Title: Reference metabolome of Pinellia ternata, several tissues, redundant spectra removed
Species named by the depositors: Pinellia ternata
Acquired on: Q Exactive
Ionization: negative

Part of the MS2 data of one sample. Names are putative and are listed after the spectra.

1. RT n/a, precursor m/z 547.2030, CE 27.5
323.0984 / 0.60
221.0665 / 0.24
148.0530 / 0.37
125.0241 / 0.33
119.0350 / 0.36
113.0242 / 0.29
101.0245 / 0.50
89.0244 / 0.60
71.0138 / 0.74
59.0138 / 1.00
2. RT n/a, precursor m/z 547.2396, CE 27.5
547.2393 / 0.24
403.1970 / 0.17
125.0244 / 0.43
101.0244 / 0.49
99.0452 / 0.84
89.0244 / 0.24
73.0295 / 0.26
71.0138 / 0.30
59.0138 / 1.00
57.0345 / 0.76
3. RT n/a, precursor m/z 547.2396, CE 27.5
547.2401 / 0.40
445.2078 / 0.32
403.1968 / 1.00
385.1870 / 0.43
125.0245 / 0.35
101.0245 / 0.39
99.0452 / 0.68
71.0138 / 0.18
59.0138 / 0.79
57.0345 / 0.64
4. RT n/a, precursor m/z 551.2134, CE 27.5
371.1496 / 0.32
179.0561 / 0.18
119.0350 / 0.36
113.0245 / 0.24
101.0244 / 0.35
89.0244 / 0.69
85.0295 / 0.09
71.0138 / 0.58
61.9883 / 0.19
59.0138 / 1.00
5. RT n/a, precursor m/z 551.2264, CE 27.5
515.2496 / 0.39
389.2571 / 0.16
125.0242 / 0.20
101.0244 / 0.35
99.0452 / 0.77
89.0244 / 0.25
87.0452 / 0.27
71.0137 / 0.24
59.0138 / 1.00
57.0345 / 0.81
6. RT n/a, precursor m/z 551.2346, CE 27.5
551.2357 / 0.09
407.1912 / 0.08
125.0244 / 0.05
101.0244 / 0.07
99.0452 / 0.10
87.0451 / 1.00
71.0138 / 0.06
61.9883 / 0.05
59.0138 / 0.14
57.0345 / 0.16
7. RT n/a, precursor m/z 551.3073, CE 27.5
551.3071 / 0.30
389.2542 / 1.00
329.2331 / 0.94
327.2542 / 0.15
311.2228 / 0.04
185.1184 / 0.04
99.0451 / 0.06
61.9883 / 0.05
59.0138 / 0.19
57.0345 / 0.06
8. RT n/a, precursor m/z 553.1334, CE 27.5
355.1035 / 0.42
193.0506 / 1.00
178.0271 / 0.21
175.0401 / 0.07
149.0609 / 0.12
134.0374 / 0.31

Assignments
1 (547.2030): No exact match. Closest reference: Glucopyranoside, 2-phenylethyl 2-O-beta-D-xylopyranosyl-, OCC1OC(OCCc2ccccc2)C(OC2OCC(O)C(O)C2O)C(O)C1O ([M-H]- 415.1610), shifted by +132.0423 (+C5H8O4). Formula C24H36O14, [M-H]-. Treat the relationship as a lead only.
Assigned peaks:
59.0138: C2H3O2-
71.0138: C3H3O2-
89.0244: C3H5O3-
101.0245: C4H5O3-
113.0242: C5H5O3-
119.0350: C4H7O4-
125.0241: C6H5O3-
221.0665: C8H13O7-
323.0984: C12H19O10-
2 (547.2396): Ion C25H39O13-, likely [M-H]- of C25H40O13; structure open.
Assigned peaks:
57.0345: C3H5O-
59.0138: C2H3O2-
71.0138: C3H3O2-
73.0295: C3H5O2-
89.0244: C3H5O3-
99.0452: C5H7O2-
101.0244: C4H5O3-
125.0244: C6H5O3-
403.1970: C19H31O9-
547.2393: precursor
3 (547.2396): Ion C25H39O13-, likely [M-H]- of C25H40O13; structure open. Confidence 0.97.
Assigned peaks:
57.0345: C3H5O-
59.0138: C2H3O2-
71.0138: C3H3O2-
99.0452: C5H7O2-
101.0245: C4H5O3-
125.0245: C6H5O3-
385.1870: C19H29O8-
403.1968: C19H31O9-
445.2078: C21H33O10-
547.2401: precursor
4 (551.2134): Level 3: related to the [M-H]- ion of a known compound, CC(C)=CCc1cc(OC2OC(CO)C(O)C(O)C2O)cc(CC=C(C)C)c1C(O)C(=O)O, with +C3H2O3 (+86.0004 Da). Likely C27H36O12, observed as [M-H]-. The link is tentative.
Assigned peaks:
59.0138: C2H3O2-
71.0138: C3H3O2-
85.0295: C4H5O2-
89.0244: C3H5O3-
101.0244: C4H5O3-
113.0245: C5H5O3-
119.0350: C4H7O4-
179.0561: C6H11O6-
371.1496: C21H23O6-
5 (551.2264): Ion formula C25H40ClO11-; adduct and structure open.
Assigned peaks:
57.0345: C3H5O-
59.0138: C2H3O2-
71.0137: C3H3O2-
87.0452: C4H7O2-
89.0244: C3H5O3-
99.0452: C5H7O2-
101.0244: C4H5O3-
125.0242: C6H5O3-
515.2496: C25H39O11- (HCl lost)
6 (551.2346): Ion C24H39O14-, likely [M-H]- of C24H40O14; structure open. Confidence 0.92.
Assigned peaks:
57.0345: C3H5O-
59.0138: C2H3O2-
71.0138: C3H3O2-
87.0451: C4H7O2-
99.0452: C5H7O2-
101.0244: C4H5O3-
125.0244: C6H5O3-
551.2357: precursor
7 (551.3073): Ion formula C26H47O12-; adduct and structure open. Confidence 1.00.
Assigned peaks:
57.0345: C3H5O-
59.0138: C2H3O2-
99.0451: C5H7O2-
185.1184: C10H17O3-
311.2228: C18H31O4-
327.2542: C19H35O4-
329.2331: C18H33O5-
389.2542: C20H37O7-
551.3071: precursor
8 (553.1334): Ion C22H30ClO14-, likely [M+Cl]- of C22H30O14; structure open. Confidence 0.99.
Assigned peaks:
134.0374: C8H6O2-•
149.0609: C9H9O2-
175.0401: C10H7O3-
178.0271: C9H6O4-•
193.0506: C10H9O4-
355.1035: C16H19O9-
